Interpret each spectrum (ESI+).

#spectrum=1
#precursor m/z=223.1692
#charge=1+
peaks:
(81.070;22) "C6H9+"
(84.960;39)
(95.085;46) "C7H11+"
(155.975;36)
(177.164;20) "C13H21+ loss of CH2O2"
(187.149;45) "C14H19+ loss of 2 H2O"
(199.997;19)
(200.973;21)
(205.159;77) "C14H21O+ loss of H2O"
(223.169;100) "precursor"
Result: Ion formula C14H23O2+; adduct and structure open. Estimated probability 0.99. RT = 4.9 min.
Structure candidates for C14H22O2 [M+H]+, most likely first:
  0.09 2-ethenyl-2,9,10-trimethyl-1-oxaspiro[4.5]decan-6-one, C=CC1(C)CCC2(O1)C(=O)CCC(C)C2C
  0.05 7,7-dimethyl-11-oxatricyclo[7.2.2.01,5]tridecan-10-one, CC1(C)CC2CCC3(CCCC3C1)OC2=O
  0.05 R-cucujolide V, CC1CCCC=CCC=CCCCC(=O)O1
  0.81 not listed

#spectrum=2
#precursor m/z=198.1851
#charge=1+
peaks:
(57.070;3)
(74.097;5) "C4H12N+"
(91.054;5) "C7H7+"
(102.091;13) "C5H12NO+ loss of C7H12"
(115.964;3)
(158.154;100) "C9H20NO+ loss of C3H4"
(176.060;3)
(198.185;21) "precursor"
Result: C12H24NO+; most likely C12H23NO as [M+H]+. No structure assigned. Estimated probability 0.84. RT = 4.6 min

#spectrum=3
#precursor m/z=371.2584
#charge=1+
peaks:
(101.060;7) "C5H9O2+"
(145.101;7) "C11H13+"
(159.117;7) "C12H15+"
(197.132;8) "C15H17+"
(252.187;8)
(259.169;7) "C17H23O2+"
(335.238;7) "C24H31O+ loss of 2 H2O"
(353.248;87) "C24H33O2+ loss of H2O"
(354.251;13)
(371.259;100) "precursor"
Result: Ion formula C24H35O3+; adduct and structure open. Likely class: Steroids and steroid derivatives. Estimated probability 1.00. RT = 4.8 min

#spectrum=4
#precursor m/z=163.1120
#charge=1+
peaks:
(84.081;9)
(105.034;83) "C7H5O+ loss of C4H10"
(106.065;9)
(107.049;100) "C7H7O+ loss of C4H8"
(113.964;34)
(130.065;10)
(131.974;21)
(132.081;21)
(135.080;53) "C9H11O+ loss of C2H4"
(163.112;28) "precursor"
Result: Ion formula C11H15O+; adduct and structure open. Estimated probability 0.99. RT = 4.4 min

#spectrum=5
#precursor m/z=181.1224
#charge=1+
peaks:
(93.070;3) "C7H9+ loss of C4H8O2"
(95.086;6) "C7H11+ loss of C4H6O2"
(107.086;9) "C8H11+ loss of C3H6O2"
(116.972;3)
(121.101;6) "C9H13+ loss of C2H4O2"
(135.117;20) "C10H15+ loss of CH2O2"
(139.076;4) "C8H11O2+ loss of C3H6"
(145.101;4) "C11H13+ loss of 2 H2O"
(163.112;17) "C11H15O+ loss of H2O"
(181.122;100) "precursor"
Result: Dihydroactinidiolide, C11H16O2, [M+H]+, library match (level 2). SMILES CC1(C)CCCC2(C)OC(=O)C=C12 Stereochemistry is not determined. (Benzofurans). RT = 4.4 min

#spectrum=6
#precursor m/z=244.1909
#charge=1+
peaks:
(69.070;5) "C5H9+"
(81.070;6) "C6H9+"
(83.085;8) "C6H11+"
(95.086;10) "C7H11+"
(107.086;6) "C8H11+"
(163.148;22) "C12H19+ loss of CH7NO3"
(180.175;27) "C12H22N+ loss of CH2O2 + H2O"
(181.159;9) "C12H21O+ loss of CH5NO2"
(226.180;100) "C13H24NO2+ loss of H2O"
(227.185;5)
Result: C13H26NO3+; most likely C13H25NO3 as [M+H]+. No structure assigned. Likely class: Fatty Acyls. Estimated probability 0.95. RT = 4.3 min.
Structure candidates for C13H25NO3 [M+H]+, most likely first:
  0.21 13-amino-13-oxotridecanoic acid, NC(=O)CCCCCCCCCCCC(=O)O (in silico)
  0.79 not listed

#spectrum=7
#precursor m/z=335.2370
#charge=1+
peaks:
(91.054;6) "C7H7+"
(204.105;6)
(209.133;47) "C16H17+"
(227.143;36) "C16H19O+"
(253.158;12) "C18H21O+ loss of C6H10"
(317.228;50) "C24H29+ loss of H2O"
(317.261;7)
(335.238;100) "precursor"
Result: Best ion formula, uncertain: C24H31O+. Estimated probability 0.70. RT = 4.6 min

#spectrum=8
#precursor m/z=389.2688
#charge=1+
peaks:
(95.085;6) "C7H11+"
(159.117;8) "C12H15+"
(197.133;39)
(199.148;6) "C15H19+"
(245.154;10) "C16H21O2+"
(335.238;27) "C24H31O+ loss of 3 H2O"
(353.248;100) "C24H33O2+ loss of 2 H2O"
(371.258;78) "C24H35O3+ loss of H2O"
(372.263;6)
(389.273;10) "precursor"
Result: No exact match. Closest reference: 12-Ketolithocholic acid, CC(CCC(=O)O)C1CCC2C3CCC4CC(O)CCC4(C)C3CC(=O)C12C ([M+H-H2O]+ 373.2737), shifted by +15.9949 (+O). That gives C24H37O4+. The scaffold is a hypothesis. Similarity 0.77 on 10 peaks. RT = 4.8 min

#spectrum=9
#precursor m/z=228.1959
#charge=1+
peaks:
(67.055;17) "C5H7+"
(81.070;18) "C6H9+"
(83.086;53) "C6H11+"
(84.960;17)
(95.085;100) "C7H11+"
(97.101;18) "C7H13+"
(109.101;63) "C8H13+"
(175.148;44) "C13H19+ loss of 2 H2O + NH3"
(193.158;19) "C13H21O+ loss of H2O + NH3"
(206.036;15)
Result: Ion formula C13H26NO2+; adduct and structure open. Estimated probability 1.00. RT = 4.6 min

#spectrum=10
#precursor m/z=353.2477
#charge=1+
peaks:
(143.085;18) "C11H11+"
(225.164;14) "C17H21+"
(235.148;38) "C18H19+"
(245.154;14) "C16H21O2+"
(253.159;28) "C18H21O+"
(271.169;43) "C18H23O2+ loss of C6H10"
(297.185;20) "C20H25O2+ loss of C4H8"
(317.226;18) "C24H29+ loss of 2 H2O"
(335.237;40) "C24H31O+ loss of H2O"
(353.248;100) "precursor"
Result: Ion formula C24H33O2+; adduct and structure open. Likely class: Steroids and steroid derivatives. Estimated probability 0.99. RT = 4.6 min

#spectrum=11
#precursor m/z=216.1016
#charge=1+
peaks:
(68.050;10) "C4H6N+"
(91.054;16) "C7H7+"
(103.054;22) "C8H7+"
(107.049;14) "C7H7O+"
(131.049;20) "C9H7O+ loss of C4H7NO"
(151.938;27)
(157.027;26)
(168.080;14) "C12H10N+ loss of CH4O2"
(170.096;100) "C12H12N+ loss of CH2O2"
(216.102;63) "precursor"
Result: [M+H]+ of C13H13NO2. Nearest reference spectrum 3-phenyl-2-pyrrolylpropanoic acid, O=C(O)C(Cc1ccccc1)n1cccc1; the fit is partial, so an isomer is as likely. Class: Phenylpropanoic acids. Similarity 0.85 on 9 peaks. RT = 4.7 min

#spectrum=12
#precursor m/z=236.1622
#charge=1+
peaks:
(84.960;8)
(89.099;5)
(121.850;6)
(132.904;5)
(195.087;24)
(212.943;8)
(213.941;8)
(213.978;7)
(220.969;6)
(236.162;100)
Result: Not annotated. RT = 4.7 min

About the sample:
MS platform: Q Exactive
Sample metadata: material: cholic acid conjugated with Phe; method: C18 reverse phase, positive ESI, Q Exactive; run type: standard
Study: ONR Primary Bile acids
